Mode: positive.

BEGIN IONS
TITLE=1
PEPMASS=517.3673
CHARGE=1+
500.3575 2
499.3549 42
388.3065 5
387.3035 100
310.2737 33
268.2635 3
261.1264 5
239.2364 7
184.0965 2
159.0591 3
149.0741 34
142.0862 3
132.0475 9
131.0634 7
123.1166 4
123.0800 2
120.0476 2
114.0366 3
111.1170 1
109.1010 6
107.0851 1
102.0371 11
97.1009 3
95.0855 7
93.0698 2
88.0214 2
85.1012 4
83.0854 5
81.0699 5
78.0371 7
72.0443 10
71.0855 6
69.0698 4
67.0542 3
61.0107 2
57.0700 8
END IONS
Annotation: Ion C27H53N2O5S+, likely [M+H]+ of C27H52N2O5S; structure open. Class: Fatty Acyls. Confidence 0.98. Retention time: 406 s. Energy setting: 32.
Annotated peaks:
57.0700 C4H9+
69.0698 C5H9+
71.0855 C5H11+
72.0443 C3H6NO+
78.0371 C2H8NS+
81.0699 C6H9+
83.0854 C6H11+
95.0855 C7H11+
102.0371 C4H8NS+
109.1010 C8H13+
131.0634 C5H11N2S+
132.0475 C5H10NOS+
149.0741 C5H13N2OS+
239.2364 C16H31O+
310.2737 C19H36NO2+
387.3035 C21H43N2O2S+
499.3549 C27H51N2O4S+
Possible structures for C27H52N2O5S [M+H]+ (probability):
CCCCCCCCCCCCCCCC(=O)SCCNC(=O)CCNC(=O)C(O)C(C)(C)CO (in silico) 0.14
CC(C)CCCCCCCCCCCCC(=O)SCCNC(=O)CCNC(=O)C(O)C(C)(C)CO (in silico) 0.03
not listed 0.83

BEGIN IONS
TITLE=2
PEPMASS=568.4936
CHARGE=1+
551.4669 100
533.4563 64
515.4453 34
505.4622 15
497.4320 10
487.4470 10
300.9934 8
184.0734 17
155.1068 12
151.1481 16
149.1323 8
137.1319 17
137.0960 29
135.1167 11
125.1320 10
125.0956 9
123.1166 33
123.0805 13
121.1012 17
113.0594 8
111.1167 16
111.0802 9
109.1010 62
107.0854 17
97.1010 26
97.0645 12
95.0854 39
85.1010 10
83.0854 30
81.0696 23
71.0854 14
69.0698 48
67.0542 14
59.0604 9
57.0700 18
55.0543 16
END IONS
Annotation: Ion C34H66NO5+, likely [M+NH4]+ of C34H62O5; structure open. Confidence 0.92. Retention time: 404 s. Energy setting: 32.
Annotated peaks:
55.0543 C4H7+
57.0700 C4H9+
67.0542 C5H7+
69.0698 C5H9+
71.0854 C5H11+
81.0696 C6H9+
83.0854 C6H11+
85.1010 C6H13+
95.0854 C7H11+
97.0645 C6H9O+
97.1010 C7H13+
107.0854 C8H11+
109.1010 C8H13+
111.0802 C7H11O+
111.1167 C8H15+
113.0594 C6H9O2+
125.0956 C8H13O+
125.1320 C9H17+
135.1167 C10H15+
137.0960 C9H13O+
137.1319 C10H17+
149.1323 C11H17+
151.1481 C11H19+
155.1068 C9H15O2+
184.0734 C9H12O4+•
487.4470 C33H59O2+
497.4320 C34H57O2+
505.4622 C33H61O3+
515.4453 C34H59O3+
533.4563 C34H61O4+
551.4669 C34H63O5+

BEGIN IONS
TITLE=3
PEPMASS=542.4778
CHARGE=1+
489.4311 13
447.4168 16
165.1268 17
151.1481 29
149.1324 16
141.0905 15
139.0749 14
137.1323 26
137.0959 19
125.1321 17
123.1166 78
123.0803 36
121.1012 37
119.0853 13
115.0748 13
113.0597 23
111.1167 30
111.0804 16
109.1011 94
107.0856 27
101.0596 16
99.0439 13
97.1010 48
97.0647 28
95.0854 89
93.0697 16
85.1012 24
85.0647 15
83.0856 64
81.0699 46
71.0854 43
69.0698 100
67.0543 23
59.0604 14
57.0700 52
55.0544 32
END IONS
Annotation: Formula C32H60O5 ([M+NH4]+), rings plus double bonds: 3. No structure assigned. Retention time: 405 s. Energy setting: 32.
Annotated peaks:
55.0544 C4H7+
57.0700 C4H9+
67.0543 C5H7+
69.0698 C5H9+
71.0854 C5H11+
81.0699 C6H9+
83.0856 C6H11+
85.0647 C5H9O+
85.1012 C6H13+
93.0697 C7H9+
95.0854 C7H11+
97.0647 C6H9O+
97.1010 C7H13+
99.0439 C5H7O2+
101.0596 C5H9O2+
107.0856 C8H11+
109.1011 C8H13+
111.0804 C7H11O+
111.1167 C8H15+
113.0597 C6H9O2+
115.0748 C6H11O2+
119.0853 C9H11+
125.1321 C9H17+
137.0959 C9H13O+
137.1323 C10H17+
139.0749 C8H11O2+
141.0905 C8H13O2+
149.1324 C11H17+
151.1481 C11H19+
165.1268 C11H17O+
447.4168 C30H55O2+
489.4311 C32H57O3+

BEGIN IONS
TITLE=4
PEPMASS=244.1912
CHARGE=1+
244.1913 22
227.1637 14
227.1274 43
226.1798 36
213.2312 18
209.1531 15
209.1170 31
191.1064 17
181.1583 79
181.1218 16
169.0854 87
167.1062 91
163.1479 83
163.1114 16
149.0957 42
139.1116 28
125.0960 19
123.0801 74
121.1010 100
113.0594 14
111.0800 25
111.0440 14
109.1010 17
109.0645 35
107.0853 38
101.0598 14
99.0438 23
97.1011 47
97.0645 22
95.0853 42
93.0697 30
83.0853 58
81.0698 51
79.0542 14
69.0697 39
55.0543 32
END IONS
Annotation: Composition C13H26NO3+; not identified further. Confidence 0.99. Retention time: 398 s. Energy setting: 32.
Annotated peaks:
55.0543 C4H7+
69.0697 C5H9+
79.0542 C6H7+
81.0698 C6H9+
83.0853 C6H11+
93.0697 C7H9+
95.0853 C7H11+
97.0645 C6H9O+
97.1011 C7H13+
99.0438 C5H7O2+
101.0598 C5H9O2+
107.0853 C8H11+
109.0645 C7H9O+
109.1010 C8H13+
111.0440 C6H7O2+
111.0800 C7H11O+
113.0594 C6H9O2+
125.0960 C8H13O+
139.1116 C9H15O+
149.0957 C10H13O+
163.1114 C11H15O+
163.1479 C12H19+
167.1062 C10H15O2+
181.1218 C11H17O2+
181.1583 C12H21O+
209.1531 C13H21O2+
226.1798 C13H24NO2+
227.1637 C13H23O3+
244.1913 precursor

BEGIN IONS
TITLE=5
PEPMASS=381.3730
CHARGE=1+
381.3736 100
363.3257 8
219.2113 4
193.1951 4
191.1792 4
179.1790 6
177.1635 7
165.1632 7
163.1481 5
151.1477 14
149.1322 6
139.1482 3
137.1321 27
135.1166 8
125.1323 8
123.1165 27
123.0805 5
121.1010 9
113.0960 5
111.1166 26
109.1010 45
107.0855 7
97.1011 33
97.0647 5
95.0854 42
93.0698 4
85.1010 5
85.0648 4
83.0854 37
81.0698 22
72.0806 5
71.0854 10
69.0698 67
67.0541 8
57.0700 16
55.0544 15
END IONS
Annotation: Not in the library, but it fragments like FA 22:1 offset by +42.0470 = +C3H6. Ion C25H49O2+, neutral C25H48O2. Likely change: C3H6 more (longer chain). The link is tentative. Retention time: 401 s. Energy setting: 32.
Annotated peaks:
55.0544 C4H7+
57.0700 C4H9+
67.0541 C5H7+
69.0698 C5H9+
71.0854 C5H11+
81.0698 C6H9+
83.0854 C6H11+
85.0648 C5H9O+
85.1010 C6H13+
93.0698 C7H9+
95.0854 C7H11+
97.0647 C6H9O+
97.1011 C7H13+
107.0855 C8H11+
109.1010 C8H13+
111.1166 C8H15+
113.0960 C7H13O+
125.1323 C9H17+
135.1166 C10H15+
137.1321 C10H17+
139.1482 C10H19+
149.1322 C11H17+
151.1477 C11H19+
163.1481 C12H19+
165.1632 C12H21+
177.1635 C13H21+
179.1790 C13H23+
191.1792 C14H23+
193.1951 C14H25+
381.3736 precursor

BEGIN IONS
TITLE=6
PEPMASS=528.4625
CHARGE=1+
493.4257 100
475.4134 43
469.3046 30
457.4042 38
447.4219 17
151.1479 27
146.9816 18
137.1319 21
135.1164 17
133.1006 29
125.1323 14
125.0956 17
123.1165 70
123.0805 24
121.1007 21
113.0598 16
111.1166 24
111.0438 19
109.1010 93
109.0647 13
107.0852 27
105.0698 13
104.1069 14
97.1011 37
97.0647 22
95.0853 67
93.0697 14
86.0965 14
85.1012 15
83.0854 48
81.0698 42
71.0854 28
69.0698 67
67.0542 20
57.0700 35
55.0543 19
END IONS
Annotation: Ion C31H62NO5+, likely [M+NH4]+ of C31H58O5; structure open. Confidence 0.99. Retention time: 398 s. Energy setting: 32.
Annotated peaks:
55.0543 C4H7+
57.0700 C4H9+
67.0542 C5H7+
69.0698 C5H9+
71.0854 C5H11+
81.0698 C6H9+
83.0854 C6H11+
85.1012 C6H13+
93.0697 C7H9+
95.0853 C7H11+
97.0647 C6H9O+
97.1011 C7H13+
105.0698 C8H9+
107.0852 C8H11+
109.0647 C7H9O+
109.1010 C8H13+
111.0438 C6H7O2+
111.1166 C8H15+
113.0598 C6H9O2+
125.0956 C8H13O+
125.1323 C9H17+
133.1006 C10H13+
135.1164 C10H15+
137.1319 C10H17+
151.1479 C11H19+
457.4042 C31H53O2+
475.4134 C31H55O3+
493.4257 C31H57O4+

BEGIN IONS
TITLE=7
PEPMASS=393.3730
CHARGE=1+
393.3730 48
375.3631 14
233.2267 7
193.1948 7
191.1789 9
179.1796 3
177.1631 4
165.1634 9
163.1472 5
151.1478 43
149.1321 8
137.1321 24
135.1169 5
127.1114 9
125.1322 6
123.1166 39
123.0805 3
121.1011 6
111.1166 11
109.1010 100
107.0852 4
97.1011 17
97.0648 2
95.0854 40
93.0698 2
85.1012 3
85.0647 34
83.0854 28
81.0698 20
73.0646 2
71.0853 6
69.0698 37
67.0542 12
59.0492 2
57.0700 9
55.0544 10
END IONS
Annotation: Composition C26H49O2+; not identified further. Confidence 0.97. Retention time: 407 s. Energy setting: 32.
Annotated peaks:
55.0544 C4H7+
57.0700 C4H9+
67.0542 C5H7+
69.0698 C5H9+
71.0853 C5H11+
81.0698 C6H9+
83.0854 C6H11+
85.0647 C5H9O+
95.0854 C7H11+
97.1011 C7H13+
107.0852 C8H11+
109.1010 C8H13+
111.1166 C8H15+
125.1322 C9H17+
127.1114 C8H15O+
135.1169 C10H15+
137.1321 C10H17+
149.1321 C11H17+
151.1478 C11H19+
163.1472 C12H19+
165.1634 C12H21+
177.1631 C13H21+
191.1789 C14H23+
193.1948 C14H25+
233.2267 C17H29+
375.3631 C26H47O+
393.3730 precursor

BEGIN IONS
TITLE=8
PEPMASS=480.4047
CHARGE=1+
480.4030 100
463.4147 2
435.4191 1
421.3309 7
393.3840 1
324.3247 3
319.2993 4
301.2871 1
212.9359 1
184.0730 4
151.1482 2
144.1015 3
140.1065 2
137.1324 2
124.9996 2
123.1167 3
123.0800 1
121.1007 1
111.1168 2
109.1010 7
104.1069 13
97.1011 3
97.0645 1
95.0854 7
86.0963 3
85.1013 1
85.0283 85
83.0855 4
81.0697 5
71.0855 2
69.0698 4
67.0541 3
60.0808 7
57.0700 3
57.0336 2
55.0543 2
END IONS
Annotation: Level 3: CAR 22:2 | C29H53NO4 | [M+H]+. Retention time: 400 s. Energy setting: 32.
Annotated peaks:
60.0808 C3H10N+
69.0698 C5H9+
81.0697 C6H9+
83.0855 C6H11+
85.0283 C4H5O2+
95.0854 C7H11+
104.1069 C5H14NO+
109.1010 C8H13+
319.2993 C22H39O+
421.3309 C26H45O4+
480.4030 precursor

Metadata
Source: Mus musculus
MS platform: Thermo Q Exactive HF hybrid Orbitrap
Medium: standard chow diet
Material: liver
Study: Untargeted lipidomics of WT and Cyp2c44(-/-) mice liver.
